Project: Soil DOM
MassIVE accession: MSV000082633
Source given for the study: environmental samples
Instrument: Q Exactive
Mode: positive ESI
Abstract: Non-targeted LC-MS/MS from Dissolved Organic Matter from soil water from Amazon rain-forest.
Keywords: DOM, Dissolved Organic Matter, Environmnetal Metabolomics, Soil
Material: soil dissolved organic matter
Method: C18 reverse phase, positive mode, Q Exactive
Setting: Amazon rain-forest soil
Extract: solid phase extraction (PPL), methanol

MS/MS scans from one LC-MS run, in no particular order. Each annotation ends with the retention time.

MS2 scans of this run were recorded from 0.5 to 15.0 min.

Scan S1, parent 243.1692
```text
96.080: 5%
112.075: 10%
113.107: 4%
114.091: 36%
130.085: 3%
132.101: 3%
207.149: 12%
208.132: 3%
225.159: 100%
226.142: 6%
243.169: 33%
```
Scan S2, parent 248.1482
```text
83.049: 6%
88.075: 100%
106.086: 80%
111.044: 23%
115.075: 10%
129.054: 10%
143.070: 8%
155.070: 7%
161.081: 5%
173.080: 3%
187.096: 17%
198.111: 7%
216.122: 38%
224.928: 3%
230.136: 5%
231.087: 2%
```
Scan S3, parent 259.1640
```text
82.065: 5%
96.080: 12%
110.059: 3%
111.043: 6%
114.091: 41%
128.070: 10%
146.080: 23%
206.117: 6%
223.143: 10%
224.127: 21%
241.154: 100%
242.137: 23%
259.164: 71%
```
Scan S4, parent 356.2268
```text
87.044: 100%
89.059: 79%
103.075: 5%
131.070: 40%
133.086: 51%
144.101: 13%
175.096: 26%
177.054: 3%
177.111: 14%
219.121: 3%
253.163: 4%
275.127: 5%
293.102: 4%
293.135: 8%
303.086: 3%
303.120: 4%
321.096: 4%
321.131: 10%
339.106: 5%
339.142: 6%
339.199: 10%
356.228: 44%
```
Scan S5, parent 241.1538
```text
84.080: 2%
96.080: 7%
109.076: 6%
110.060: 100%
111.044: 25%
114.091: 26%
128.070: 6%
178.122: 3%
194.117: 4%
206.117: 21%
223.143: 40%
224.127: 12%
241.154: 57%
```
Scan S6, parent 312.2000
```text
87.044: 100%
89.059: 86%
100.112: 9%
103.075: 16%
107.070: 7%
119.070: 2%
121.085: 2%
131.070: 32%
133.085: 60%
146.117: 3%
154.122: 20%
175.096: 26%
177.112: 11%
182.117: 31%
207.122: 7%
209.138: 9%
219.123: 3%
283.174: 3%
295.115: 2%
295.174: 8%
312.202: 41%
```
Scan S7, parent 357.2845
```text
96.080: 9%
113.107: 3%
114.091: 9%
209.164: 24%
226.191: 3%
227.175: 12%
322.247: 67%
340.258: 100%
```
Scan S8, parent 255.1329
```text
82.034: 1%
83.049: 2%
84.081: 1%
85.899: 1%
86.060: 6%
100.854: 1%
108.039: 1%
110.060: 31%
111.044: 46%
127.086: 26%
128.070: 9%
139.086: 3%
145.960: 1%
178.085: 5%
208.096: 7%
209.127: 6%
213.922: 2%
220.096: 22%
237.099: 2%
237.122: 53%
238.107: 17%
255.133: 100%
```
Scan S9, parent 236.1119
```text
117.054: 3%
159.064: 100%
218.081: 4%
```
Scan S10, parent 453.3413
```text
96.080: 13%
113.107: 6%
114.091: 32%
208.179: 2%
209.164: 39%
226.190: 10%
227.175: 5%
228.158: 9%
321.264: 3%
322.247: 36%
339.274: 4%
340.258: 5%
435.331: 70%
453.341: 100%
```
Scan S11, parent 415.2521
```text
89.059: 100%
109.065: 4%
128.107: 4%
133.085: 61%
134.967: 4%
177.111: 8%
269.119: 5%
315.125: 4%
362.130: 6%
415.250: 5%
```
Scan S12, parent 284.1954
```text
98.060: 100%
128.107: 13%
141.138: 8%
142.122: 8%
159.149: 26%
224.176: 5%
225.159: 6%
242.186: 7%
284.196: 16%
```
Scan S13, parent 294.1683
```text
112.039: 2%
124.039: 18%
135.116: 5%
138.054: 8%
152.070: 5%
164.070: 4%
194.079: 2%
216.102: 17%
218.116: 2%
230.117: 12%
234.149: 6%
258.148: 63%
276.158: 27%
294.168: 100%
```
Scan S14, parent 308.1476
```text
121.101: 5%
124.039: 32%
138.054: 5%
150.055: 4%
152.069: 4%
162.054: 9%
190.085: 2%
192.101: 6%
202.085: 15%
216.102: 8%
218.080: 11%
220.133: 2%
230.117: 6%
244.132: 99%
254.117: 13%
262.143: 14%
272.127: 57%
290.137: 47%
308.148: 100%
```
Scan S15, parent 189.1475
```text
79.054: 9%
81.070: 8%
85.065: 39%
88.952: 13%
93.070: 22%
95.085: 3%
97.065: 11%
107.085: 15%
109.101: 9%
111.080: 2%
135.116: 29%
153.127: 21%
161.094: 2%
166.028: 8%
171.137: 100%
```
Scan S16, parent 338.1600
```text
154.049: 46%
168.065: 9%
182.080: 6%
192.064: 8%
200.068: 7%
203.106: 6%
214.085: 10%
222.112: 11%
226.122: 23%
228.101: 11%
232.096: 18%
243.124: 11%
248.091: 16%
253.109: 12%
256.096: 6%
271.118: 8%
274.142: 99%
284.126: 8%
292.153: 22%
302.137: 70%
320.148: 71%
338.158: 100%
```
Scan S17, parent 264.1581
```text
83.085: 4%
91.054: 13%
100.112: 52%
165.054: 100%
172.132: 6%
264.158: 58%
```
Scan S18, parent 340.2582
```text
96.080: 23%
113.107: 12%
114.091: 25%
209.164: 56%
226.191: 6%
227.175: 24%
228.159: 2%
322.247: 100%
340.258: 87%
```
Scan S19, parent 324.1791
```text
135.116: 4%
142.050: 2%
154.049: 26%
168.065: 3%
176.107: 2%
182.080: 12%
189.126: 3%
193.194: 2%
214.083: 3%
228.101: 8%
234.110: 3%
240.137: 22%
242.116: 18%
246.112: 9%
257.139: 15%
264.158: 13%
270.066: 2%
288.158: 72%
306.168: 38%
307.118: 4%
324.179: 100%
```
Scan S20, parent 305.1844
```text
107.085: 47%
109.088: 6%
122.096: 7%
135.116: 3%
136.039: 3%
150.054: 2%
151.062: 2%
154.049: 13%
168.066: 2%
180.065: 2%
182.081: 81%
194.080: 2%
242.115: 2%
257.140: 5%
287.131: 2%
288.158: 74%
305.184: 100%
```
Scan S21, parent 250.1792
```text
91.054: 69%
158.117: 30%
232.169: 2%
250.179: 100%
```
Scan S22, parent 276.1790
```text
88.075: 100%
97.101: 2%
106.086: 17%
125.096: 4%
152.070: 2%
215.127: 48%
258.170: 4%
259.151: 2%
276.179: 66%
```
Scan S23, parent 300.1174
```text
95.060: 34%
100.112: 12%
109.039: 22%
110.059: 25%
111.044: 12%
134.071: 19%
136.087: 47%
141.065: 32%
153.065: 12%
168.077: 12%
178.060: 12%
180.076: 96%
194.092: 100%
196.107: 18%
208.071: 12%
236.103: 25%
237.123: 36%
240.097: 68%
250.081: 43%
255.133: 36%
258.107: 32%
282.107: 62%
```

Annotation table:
S1 (243.1692): Ion formula C12H23N2O3+; adduct and structure open. Retention time: 1.3 min.
Peak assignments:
- 96.080 = C6H10N+
- 112.075 = C6H10NO+
- 114.091 = C6H12NO+
- 207.149 = C12H19N2O+ loss of 2 H2O
- 225.159 = C12H21N2O2+ loss of H2O
- 243.169 = C12H23N2O3+ precursor
S2 (248.1482): Ion C11H22NO5+, likely [M+H]+ of C11H21NO5; structure open. Retention time: 3.0 min.
Chance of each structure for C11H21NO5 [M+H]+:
- 7-[bis(2-hydroxyethyl)amino]-7-oxoheptanoic acid, O=C(O)CCCCCC(=O)N(CCO)CCO 0.08
- O=C(O)CCCCCC(=O)OCCNCCO (in silico) 0.06
- other 0.86
Peak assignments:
- 83.049 = C5H7O+
- 88.075 = C4H10NO+
- 106.086 = C4H12NO2+
- 111.044 = C6H7O2+
- 115.075 = C6H11O2+
- 129.054 = C6H9O3+
- 143.070 = C7H11O3+
- 155.070 = C8H11O3+ loss of C3H11NO2
- 161.081 = C7H13O4+ loss of C4H9NO
- 187.096 = C9H15O4+ loss of C2H7NO
- 198.111 = C10H16NO3+ loss of CH6O2
- 216.122 = C10H18NO4+ loss of CH4O
S3 (259.1640): Ion C12H23N2O4+, likely [M+H]+ of C12H22N2O4; structure open. Retention time: 1.2 min.
Peak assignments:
- 82.065 = C5H8N+
- 96.080 = C6H10N+
- 111.043 = C6H7O2+
- 114.091 = C6H12NO+
- 128.070 = C6H10NO2+
- 146.080 = C6H12NO3+
- 206.117 = C12H16NO2+ loss of 2 H2O + NH3
- 223.143 = C12H19N2O2+ loss of 2 H2O
- 224.127 = C12H18NO3+ loss of H2O + NH3
- 241.154 = C12H21N2O3+ loss of H2O
- 242.137 = C12H20NO4+ loss of NH3
- 259.164 = C12H23N2O4+ precursor
S4 (356.2268): Ion C15H34NO8+, likely [M+NH4]+ of C15H30O8; structure open. Retention time: 4.3 min.
Chance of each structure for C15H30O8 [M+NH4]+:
- COCCOCCOCCOCCOCCOCCC(=O)OC 0.40
- COCCOCCOCCOCCOCCOCCOCC=O 0.04
- other 0.56
Peak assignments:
- 87.044 = C4H7O2+
- 89.059 = C4H9O2+
- 103.075 = C5H11O2+
- 131.070 = C6H11O3+
- 133.086 = C6H13O3+
- 175.096 = C8H15O4+
- 177.111 = C8H17O4+
- 339.199 = C15H31O8+ loss of NH3
- 356.228 = C15H34NO8+ precursor
S5 (241.1538): Ion formula C12H21N2O3+; adduct and structure open. Retention time: 1.8 min.
Peak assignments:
- 96.080 = C6H10N+
- 109.076 = C6H9N2+
- 110.060 = C6H8NO+
- 111.044 = C6H7O2+
- 114.091 = C6H12NO+
- 128.070 = C6H10NO2+
- 194.117 = C11H16NO2+ loss of CH5NO
- 206.117 = C12H16NO2+ loss of H2O + NH3
- 223.143 = C12H19N2O2+ loss of H2O
- 224.127 = C12H18NO3+ loss of NH3
- 241.154 = C12H21N2O3+ precursor
S6 (312.2000): Ion formula C13H30NO7+; adduct and structure open. Retention time: 3.9 min.
Peak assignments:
- 87.044 = C4H7O2+
- 89.059 = C4H9O2+
- 103.075 = C5H11O2+
- 107.070 = C4H11O3+
- 131.070 = C6H11O3+
- 133.085 = C6H13O3+
- 154.122 = C9H16NO+
- 177.112 = C8H17O4+
- 182.117 = C10H16NO2+
- 207.122 = C9H19O5+
- 209.138 = C9H21O5+
- 295.174 = C13H27O7+ loss of NH3
- 312.202 = C13H30NO7+ precursor
S7 (357.2845): Ion formula C18H37N4O3+; adduct and structure open. Retention time: 3.7 min.
Chance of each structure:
- O=C1CCCCCNC(=O)CCCCCNC(=O)CCCCCN1 as [M+NH4]+ 0.22
- NCCCCCC(=O)NCCCCCC(=O)NCCCCCC(N)=O as [M+H]+ (in silico) 0.05
- other 0.73
Peak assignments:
- 96.080 = C6H10N+
- 114.091 = C6H12NO+
- 209.164 = C12H21N2O+
- 227.175 = C12H23N2O2+
- 322.247 = C18H32N3O2+ loss of H2O + NH3
- 340.258 = C18H34N3O3+ loss of NH3
S8 (255.1329): Ion formula C12H19N2O4+; adduct and structure open. Retention time: 1.1 min.
Peak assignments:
- 83.049 = C5H7O+
- 86.060 = C4H8NO+
- 110.060 = C6H8NO+
- 111.044 = C6H7O2+
- 127.086 = C6H11N2O+
- 128.070 = C6H10NO2+
- 139.086 = C7H11N2O+
- 178.085 = C10H12NO2+ loss of C2H7NO2
- 208.096 = C11H14NO3+ loss of CH5NO
- 209.127 = C11H17N2O2+ loss of CH2O2
- 220.096 = C12H14NO3+ loss of H2O + NH3
- 237.122 = C12H17N2O3+ loss of H2O
- 238.107 = C12H16NO4+ loss of NH3
- 255.133 = C12H19N2O4+ precursor
S9 (236.1119): C9H14O6, seen as [M+NH4]+; assigned to triacetin, CC(=O)OCC(COC(C)=O)OC(C)=O. Retention time: 2.6 min.
Chance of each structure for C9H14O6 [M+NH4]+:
- triacetin, CC(=O)OCC(COC(C)=O)OC(C)=O 0.91
- other 0.09
Peak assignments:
- 159.064 = C7H11O4+ loss of C2H7NO2
S10 (453.3413): Ion formula C24H45N4O4+; adduct and structure open. Retention time: 4.4 min.
Peak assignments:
- 96.080 = C6H10N+
- 113.107 = C6H13N2+
- 114.091 = C6H12NO+
- 209.164 = C12H21N2O+
- 226.190 = C12H24N3O+
- 227.175 = C12H23N2O2+
- 228.158 = C12H22NO3+
- 322.247 = C18H32N3O2+
- 339.274 = C18H35N4O2+
- 340.258 = C18H34N3O3+
- 435.331 = C24H43N4O3+ loss of H2O
- 453.341 = C24H45N4O4+ precursor
S11 (415.2521): C18H38O10, seen as [M+H]+; assigned to Nonaethylene glycol, OCCOCCOCCOCCOCCOCCOCCOCCOCCO. Retention time: 3.8 min.
Chance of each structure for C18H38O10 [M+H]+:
- Nonaethylene glycol, OCCOCCOCCOCCOCCOCCOCCOCCOCCO 0.91
- other 0.09
Peak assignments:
- 89.059 = C4H9O2+ (piece *CCOCCO)
- 133.085 = C6H13O3+ (piece *CCOCCOCCO)
- 177.111 = C8H17O4+ (piece *CCOCCOCCOCCO)
- 415.250 = C18H39O10+ precursor
S12 (284.1954): Ion C14H26N3O3+, likely [M+H]+ of C14H25N3O3; structure open. Retention time: 3.5 min.
Chance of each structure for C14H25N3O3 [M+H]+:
- CCOCCN1CCN(C(=O)CN2CCCC2=O)CC1 0.11
- CN1C(=O)CCC1C(=O)N1CCN(CC(C)(C)O)CC1 0.03
- other 0.86
Peak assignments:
- 98.060 = C5H8NO+
- 128.107 = C7H14NO+
- 141.138 = C8H17N2+
- 142.122 = C8H16NO+
- 159.149 = C8H19N2O+
- 224.176 = C12H22N3O+ loss of C2H4O2
- 225.159 = C12H21N2O2+ loss of C2H5NO
- 242.186 = C12H24N3O2+ loss of C2H2O
- 284.196 = C14H26N3O3+ precursor
S13 (294.1683): Ion formula C16H24NO4+; adduct and structure open. Retention time: 3.7 min.
Peak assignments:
- 124.039 = C6H6NO2+
- 135.116 = C10H15+
- 138.054 = C7H8NO2+
- 152.070 = C8H10NO2+
- 164.070 = C9H10NO2+
- 216.102 = C13H14NO2+ loss of C3H10O2
- 230.117 = C14H16NO2+ loss of C2H8O2
- 234.149 = C14H20NO2+ loss of C2H4O2
- 258.148 = C16H20NO2+ loss of 2 H2O
- 276.158 = C16H22NO3+ loss of H2O
- 294.168 = C16H24NO4+ precursor
S14 (308.1476): Ion C16H22NO5+, likely [M+H]+ of C16H21NO5; structure open. Retention time: 3.0 min.
Peak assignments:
- 121.101 = C9H13+
- 124.039 = C6H6NO2+
- 138.054 = C7H8NO2+
- 150.055 = C8H8NO2+
- 162.054 = C9H8NO2+
- 192.101 = C11H14NO2+
- 202.085 = C12H12NO2+
- 216.102 = C13H14NO2+ loss of C3H8O3
- 218.080 = C12H12NO3+ loss of C4H10O2
- 230.117 = C14H16NO2+ loss of C2H6O3
- 244.132 = C15H18NO2+ loss of CH2O2 + H2O
- 254.117 = C16H16NO2+ loss of 3 H2O
- 262.143 = C15H20NO3+ loss of CH2O2
- 272.127 = C16H18NO3+ loss of 2 H2O
- 290.137 = C16H20NO4+ loss of H2O
- 308.148 = C16H22NO5+ precursor
S15 (189.1475): Ion formula C10H21O3+; adduct and structure open. Retention time: 3.7 min.
Peak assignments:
- 79.054 = C6H7+
- 81.070 = C6H9+
- 85.065 = C5H9O+
- 93.070 = C7H9+ loss of C3H12O3
- 97.065 = C6H9O+ loss of C4H12O2
- 107.085 = C8H11+ loss of C2H10O3
- 109.101 = C8H13+ loss of C2H8O3
- 135.116 = C10H15+ loss of 3 H2O
- 153.127 = C10H17O+ loss of 2 H2O
- 171.137 = C10H19O2+ loss of H2O
S16 (338.1600): Ion C17H24NO6+, likely [M+H]+ of C17H23NO6; structure open. Retention time: 3.7 min.
Peak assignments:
- 154.049 = C7H8NO3+
- 168.065 = C8H10NO3+
- 182.080 = C9H12NO3+
- 192.064 = C10H10NO3+
- 203.106 = C13H15O2+
- 222.112 = C12H16NO3+
- 226.122 = C15H16NO+
- 228.101 = C14H14NO2+
- 232.096 = C13H14NO3+
- 243.124 = C15H17NO2+•
- 248.091 = C13H14NO4+ loss of C4H10O2
- 253.109 = C16H15NO2+•
- 256.096 = C15H14NO3+ loss of C2H10O3
- 274.142 = C16H20NO3+ loss of CH2O2 + H2O
- 284.126 = C17H18NO3+ loss of 3 H2O
- 292.153 = C16H22NO4+ loss of CH2O2
- 302.137 = C17H20NO4+ loss of 2 H2O
- 320.148 = C17H22NO5+ loss of H2O
- 338.158 = C17H24NO6+ precursor
S17 (264.1581): Ion formula C15H22NO3+; adduct and structure open. Retention time: 4.4 min.
Peak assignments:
- 91.054 = C7H7+
- 100.112 = C6H14N+
- 165.054 = C9H9O3+ loss of C6H13N
- 172.132 = C9H18NO2+ loss of C6H4O
- 264.158 = C15H22NO3+ precursor
S18 (340.2582): Ion formula C18H34N3O3+; adduct and structure open. Class: Lactams. Retention time: 3.7 min.
Peak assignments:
- 96.080 = C6H10N+
- 113.107 = C6H13N2+
- 114.091 = C6H12NO+
- 209.164 = C12H21N2O+
- 226.191 = C12H24N3O+
- 227.175 = C12H23N2O2+
- 322.247 = C18H32N3O2+ loss of H2O
- 340.258 = C18H34N3O3+ precursor
S19 (324.1791): Ion C17H26NO5+, likely [M+H]+ of C17H25NO5; structure open. Retention time: 4.2 min.
Peak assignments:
- 135.116 = C10H15+
- 154.049 = C7H8NO3+
- 168.065 = C8H10NO3+
- 182.080 = C9H12NO3+
- 228.101 = C14H14NO2+ loss of C3H12O3
- 240.137 = C16H18NO+ loss of CH8O4
- 242.116 = C15H16NO2+ loss of C2H10O3
- 246.112 = C14H16NO3+ loss of C3H10O2
- 257.139 = C16H19NO2+•
- 264.158 = C15H22NO3+ loss of C2H4O2
- 288.158 = C17H22NO3+ loss of 2 H2O
- 306.168 = C17H24NO4+ loss of H2O
- 324.179 = C17H26NO5+ precursor
S20 (305.1844): Ion C17H25N2O3+, likely [M+H]+ of C17H24N2O3; structure open. Retention time: 3.4 min.
Peak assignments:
- 107.085 = C8H11+
- 122.096 = C8H12N+
- 154.049 = C7H8NO3+
- 182.081 = C9H12NO3+
- 288.158 = C17H22NO3+ loss of NH3
- 305.184 = C17H25N2O3+ precursor
S21 (250.1792): Ion formula C15H24NO2+; adduct and structure open. Retention time: 3.5 min.
Peak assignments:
- 91.054 = C7H7+
- 158.117 = C8H16NO2+ loss of C7H8
- 250.179 = C15H24NO2+ precursor
S22 (276.1790): Ion C13H26NO5+, likely [M+H]+ of C13H25NO5; structure open. Retention time: 4.0 min.
Chance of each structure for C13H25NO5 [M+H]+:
- O=C(O)CCCCCCCC(=O)OCCNCCO (in silico) 0.20
- other 0.80
Peak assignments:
- 88.075 = C4H10NO+
- 106.086 = C4H12NO2+
- 125.096 = C8H13O+
- 215.127 = C11H19O4+ loss of C2H7NO
- 276.179 = C13H26NO5+ precursor
S23 (300.1174): Ion C12H18N3O6+, likely [M+H]+ of C12H17N3O6; structure open. Retention time: 1.1 min.
Chance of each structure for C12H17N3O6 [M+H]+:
- Nagstatin, CC(=O)NC1c2nc(CC(=O)O)cn2C(CO)C(O)C1O 0.19
- CC(=O)Nc1cc([N+](=O)[O-])ccc1NC(CO)(CO)CO (in silico) 0.05
- CC(=O)OCC(CO)(CO)Nc1ccc([N+](=O)[O-])cc1N (in silico) 0.04
- other 0.72
Peak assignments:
- 95.060 = C5H7N2+
- 100.112 = C6H14N+
- 109.039 = C5H5N2O+
- 110.059 = C6H8NO+
- 111.044 = C6H7O2+
- 134.071 = C7H8N3+
- 136.087 = C7H10N3+
- 141.065 = C6H9N2O2+
- 153.065 = C7H9N2O2+
- 168.077 = C7H10N3O2+
- 178.060 = C8H8N3O2+
- 180.076 = C8H10N3O2+
- 194.092 = C9H12N3O2+
- 196.107 = C9H14N3O2+
- 208.071 = C9H10N3O3+ loss of C3H8O3
- 236.103 = C11H14N3O3+ loss of CH2O2 + H2O
- 240.097 = C10H14N3O4+ loss of C2H4O2
- 250.081 = C11H12N3O4+ loss of CH6O2
- 258.107 = C10H16N3O5+ loss of C2H2O
- 282.107 = C12H16N3O5+ loss of H2O
